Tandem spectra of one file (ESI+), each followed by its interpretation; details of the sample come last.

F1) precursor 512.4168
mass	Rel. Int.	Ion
133.086	10000	C6H13O3+
89.060	7847	C4H9O2+
327.201	6333	C14H31O8+
177.112	1486	C8H17O4+
283.264	943
396.790	704
256.261	643
66.892	617
89.935	518
Interpretation: Ion C26H58NO8+, likely [M+NH4]+ of C26H54O8; structure open. Likely class: Organooxygen compounds.
Chance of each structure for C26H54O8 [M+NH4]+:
Dodecylheptaglycol, CCCCCCCCCCCCOCCOCCOCCOCCOCCOCCOCCO: 30%
CCCCCCCCCCC(C)OCCOCCOCCOCCOCCOCCOCCO (in silico): 5%
none of these: 65%

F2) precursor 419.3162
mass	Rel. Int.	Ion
149.023	10000	C8H5O3+
71.086	9370	C5H11+
85.101	6011	C6H13+
57.070	4150	C4H9+
207.098	495
Interpretation: The ion is best explained as C26H43O4+.

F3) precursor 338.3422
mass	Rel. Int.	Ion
338.342	10000	C22H44NO+ (precursor)
321.315	3582	C22H41O+ loss of NH3
303.304	2715	C22H39+ loss of H2O + NH3
97.101	2598	C7H13+
83.086	2083	C6H11+
111.117	1743	C8H15+
95.086	1501	C7H11+
135.116	1373	C10H15+
69.070	1260	C5H9+
57.070	1202	C4H9+
109.101	1080	C8H13+
81.070	1027	C6H9+
71.086	997	C5H11+
149.132	990	C11H17+
121.101	915	C9H13+
163.148	906	C12H19+
100.076	884	C5H10NO+
123.117	840	C9H15+
128.107	771	C7H14NO+
85.101	756	C6H13+
114.091	718	C6H12NO+
125.133	603	C9H17+
Interpretation: [M+H]+ of FA 22:1 amide, C22H43NO; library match, given at the level the spectrum supports. Double-bond position and branching are not determined. Class: fatty acid amide.

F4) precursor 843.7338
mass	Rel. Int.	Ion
184.073	10000	C5H15NO4P+
Interpretation: Fragments are those of a sphingomyelin. Mass fits SM 44:1;O2, C49H99N2O6P, as [M+H]+.

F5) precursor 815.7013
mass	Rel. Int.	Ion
184.073	10000	C5H15NO4P+
635.647	613
696.305	416
659.882	401
Interpretation: SM 42:1;O2, C47H95N2O6P, [M+H]+; sphingomyelin by its class-specific fragments.

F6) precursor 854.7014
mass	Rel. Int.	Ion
184.073	10000	C5H15NO4P+
185.017	614
424.511	569
459.239	519
193.008	509
85.037	497
Interpretation: [M+H]+ of PC O-42:3, C50H96NO7P (rule-based lipid annotation). Only the total of carbons and double bonds is known.

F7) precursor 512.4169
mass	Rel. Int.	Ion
133.086	10000	C6H13O3+
89.060	8652	C4H9O2+
327.201	6616	C14H31O8+
177.112	3696	C8H17O4+
283.263	1356
283.175	972	C12H27O7+
396.793	780
146.111	717
163.999	702
172.944	654
50.980	583
87.930	576
51.077	511
Interpretation: Ion C26H58NO8+, likely [M+NH4]+ of C26H54O8; structure open. Likely class: Organooxygen compounds.
Chance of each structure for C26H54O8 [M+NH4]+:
Dodecylheptaglycol, CCCCCCCCCCCCOCCOCCOCCOCCOCCOCCOCCO: 30%
CCCCCCCCCCC(C)OCCOCCOCCOCCOCCOCCOCCO (in silico): 5%
none of these: 65%

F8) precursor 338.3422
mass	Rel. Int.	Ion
338.342	10000	C22H44NO+ (precursor)
321.315	3276	C22H41O+ loss of NH3
303.304	2859	C22H39+ loss of H2O + NH3
97.101	2205	C7H13+
83.085	1720	C6H11+
135.117	1669	C10H15+
95.086	1453	C7H11+
111.117	1439	C8H15+
69.070	1434	C5H9+
81.070	1234	C6H9+
149.133	1195	C11H17+
57.070	1051	C4H9+
114.091	1019	C6H12NO+
109.101	992	C8H13+
71.086	944	C5H11+
142.123	774	C8H16NO+
123.117	712	C9H15+
125.132	698	C9H17+
128.107	653	C7H14NO+
121.101	639	C9H13+
111.080	614	C7H11O+
137.132	613	C10H17+
Interpretation: Lipid FA 22:1 amide (C22H43NO, [M+H]+), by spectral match. The chain is known only by its carbons and double bonds. Belongs to fatty acid amide.

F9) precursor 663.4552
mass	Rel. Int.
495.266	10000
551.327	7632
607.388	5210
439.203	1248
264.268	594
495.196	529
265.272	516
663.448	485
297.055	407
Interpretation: Unknown.

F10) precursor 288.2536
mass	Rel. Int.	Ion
106.086	10000	C4H12NO2+
88.076	5435	C4H10NO+
288.254	3171	C16H34NO3+ (precursor)
227.201	2201	C14H27O2+ loss of C2H7NO
Interpretation: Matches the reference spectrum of Lauryl diethanolamide. Formula C16H33NO3, ion [M+H]+, structure CCCCCCCCCCCC(=O)N(CCO)CCO. The spectrum does not place double bonds or branches. Belongs to Lipids and lipid-like molecules > Fatty Acyls.

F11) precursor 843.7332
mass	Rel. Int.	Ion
184.073	10000	C5H15NO4P+
Interpretation: SM 44:1;O2, C49H99N2O6P, [M+H]+; sphingomyelin by its class-specific fragments.

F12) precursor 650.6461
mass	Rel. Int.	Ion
632.636	10000	C42H82NO2+ loss of H2O
284.295	4807	C18H38NO+
302.305	2986	C18H40NO2+
650.647	1853	C42H84NO3+ (precursor)
266.284	1840	C18H36N+
60.045	806	C2H6NO+
458.119	663
596.527	620
300.288	553
320.663	472
55.926	445
62.894	411
57.894	406
Interpretation: The ion is C42H84NO3+. Likely class: Sphingolipids.

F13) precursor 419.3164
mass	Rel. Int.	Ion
149.024	10000	C8H5O3+
71.086	9341	C5H11+
85.101	6680	C6H13+
57.070	3159	C4H9+
207.099	1115
283.152	527
107.049	490	C7H7O+
127.148	400	C9H19+
Interpretation: Formula only (level 4): ion C26H43O4+; adduct uncertain.

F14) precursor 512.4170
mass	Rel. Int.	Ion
133.086	10000	C6H13O3+
327.201	9819	C14H31O8+
89.060	9521	C4H9O2+
177.112	1688	C8H17O4+
283.262	1169
239.149	1038	C10H23O6+
478.792	1006
460.443	930
94.909	872
449.830	858
209.899	773
Interpretation: Ion C26H58NO8+, likely [M+NH4]+ of C26H54O8; structure open. Likely class: Organooxygen compounds.
Chance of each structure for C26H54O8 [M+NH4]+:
Dodecylheptaglycol, CCCCCCCCCCCCOCCOCCOCCOCCOCCOCCOCCO: 30%
CCCCCCCCCCC(C)OCCOCCOCCOCCOCCOCCOCCO (in silico): 5%
none of these: 65%

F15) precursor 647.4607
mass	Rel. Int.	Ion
647.459	10000	C42H64O3P+ (precursor)
441.292	797
591.398	164	C38H56O3P+ loss of C4H8
591.172	163
57.070	141	C4H9+
347.177	134	C20H28O3P+
132.067	109
76.882	105
126.013	104
115.926	97
Interpretation: Ion C42H64O3P+, likely [M+H]+ of C42H63O3P; structure open. Likely class: Benzene and substituted derivatives.
Chance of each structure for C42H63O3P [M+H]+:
Irgafos 168, CC(C)(C)c1ccc(OP(Oc2ccc(C(C)(C)C)cc2C(C)(C)C)Oc2ccc(C(C)(C)C)cc2C(C)(C)C)c(C(C)(C)C)c1: 42%
tris(3,5-ditert-butylphenyl) phosphite, CC(C)(C)c1cc(OP(Oc2cc(C(C)(C)C)cc(C(C)(C)C)c2)Oc2cc(C(C)(C)C)cc(C(C)(C)C)c2)cc(C(C)(C)C)c1: 3%
none of these: 55%

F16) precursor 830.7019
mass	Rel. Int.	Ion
184.074	10000	C5H15NO4P+
Interpretation: ether phosphatidylcholine; PC O-40:1; C48H96NO7P; [M+H]+.

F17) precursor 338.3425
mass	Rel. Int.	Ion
338.341	10000	C22H44NO+ (precursor)
321.315	3694	C22H41O+ loss of NH3
303.305	2917	C22H39+ loss of H2O + NH3
97.101	2847	C7H13+
83.086	2102	C6H11+
69.070	1560	C5H9+
95.086	1510	C7H11+
111.117	1438	C8H15+
149.133	1272	C11H17+
135.117	1201	C10H15+
109.101	1188	C8H13+
71.086	1185	C5H11+
81.070	1157	C6H9+
57.070	1116	C4H9+
121.101	1041	C9H13+
123.117	961	C9H15+
128.107	899	C7H14NO+
114.092	846	C6H12NO+
85.101	745	C6H13+
125.096	642	C8H13O+
142.123	607	C8H16NO+
100.075	561	C5H10NO+
Interpretation: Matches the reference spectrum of FA 22:1 amide: C22H43NO, ion [M+H]+. Double-bond position and branching are not determined. (fatty acid amide).

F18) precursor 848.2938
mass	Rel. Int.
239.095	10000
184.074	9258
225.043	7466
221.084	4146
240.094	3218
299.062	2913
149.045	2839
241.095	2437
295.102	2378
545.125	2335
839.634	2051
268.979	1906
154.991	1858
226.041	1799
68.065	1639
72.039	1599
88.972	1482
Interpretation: No confident match or formula.

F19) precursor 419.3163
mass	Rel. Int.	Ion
149.023	10000	C8H5O3+
71.086	8657	C5H11+
85.101	5391	C6H13+
57.070	3503	C4H9+
207.099	634
107.049	511	C7H7O+
283.152	511
Interpretation: The ion is best explained as C26H43O4+.

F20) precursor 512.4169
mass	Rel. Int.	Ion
133.086	10000	C6H13O3+
327.200	7344	C14H31O8+
89.060	6440	C4H9O2+
177.112	3264	C8H17O4+
256.263	2559	C16H34NO+
Interpretation: The ion is C26H58NO8+. Likely class: Organooxygen compounds.

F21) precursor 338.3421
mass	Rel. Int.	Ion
338.342	10000	C22H44NO+ (precursor)
303.305	4016	C22H39+ loss of H2O + NH3
321.315	3667	C22H41O+ loss of NH3
97.101	2761	C7H13+
83.086	2556	C6H11+
135.117	1627	C10H15+
69.070	1622	C5H9+
149.133	1459	C11H17+
111.117	1378	C8H15+
57.070	1288	C4H9+
71.086	1196	C5H11+
114.091	1155	C6H12NO+
109.101	1129	C8H13+
121.101	1050	C9H13+
128.107	1025	C7H14NO+
95.085	999	C7H11+
81.070	983	C6H9+
123.117	969	C9H15+
125.133	958	C9H17+
111.080	795	C7H11O+
142.123	771	C8H16NO+
177.164	765	C13H21+
Interpretation: Lipid FA 22:1 amide (C22H43NO, [M+H]+), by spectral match. Double-bond position and branching are not determined. Belongs to fatty acid amide.

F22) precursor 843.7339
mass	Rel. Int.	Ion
184.074	10000	C5H15NO4P+
Interpretation: Fragments are those of a sphingomyelin. Mass fits SM 44:1;O2, C49H99N2O6P, as [M+H]+. Only the total of carbons and double bonds is known.

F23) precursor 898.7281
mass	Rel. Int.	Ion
184.073	10000	C5H15NO4P+
789.972	619
566.143	527
495.704	521
222.207	491
Interpretation: Fragments are those of a phosphatidylcholine. Mass fits PC 44:2, C52H100NO8P, as [M+H]+. Only the total of carbons and double bonds is known.

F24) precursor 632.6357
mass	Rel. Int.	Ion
264.269	10000	C18H34N+
282.280	1124	C18H36NO+
252.269	1029	C17H34N+
632.636	589	C42H82NO2+ (precursor)
Interpretation: Lipid: Cer 18:1;O2/24:0 (C42H83NO3, [M+H-H2O]+). Double-bond positions are not determined.

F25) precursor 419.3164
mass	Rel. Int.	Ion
149.023	10000	C8H5O3+
71.086	8560	C5H11+
85.101	5259	C6H13+
57.070	3728	C4H9+
207.099	1202
283.150	631
Interpretation: C26H43O4+ fits the precursor and fragments; [M+H]+ of C26H42O4. Structure not assigned.

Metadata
Organism or sample type: Homo sapiens
Acquired on: Thermo Q Exactive Orbitrap
Method: positive polarity, reversed-phase C18
Extract: butanol-methanol (1:1)
Strain: LNCaP AI
Material: LNCaP AI cells
This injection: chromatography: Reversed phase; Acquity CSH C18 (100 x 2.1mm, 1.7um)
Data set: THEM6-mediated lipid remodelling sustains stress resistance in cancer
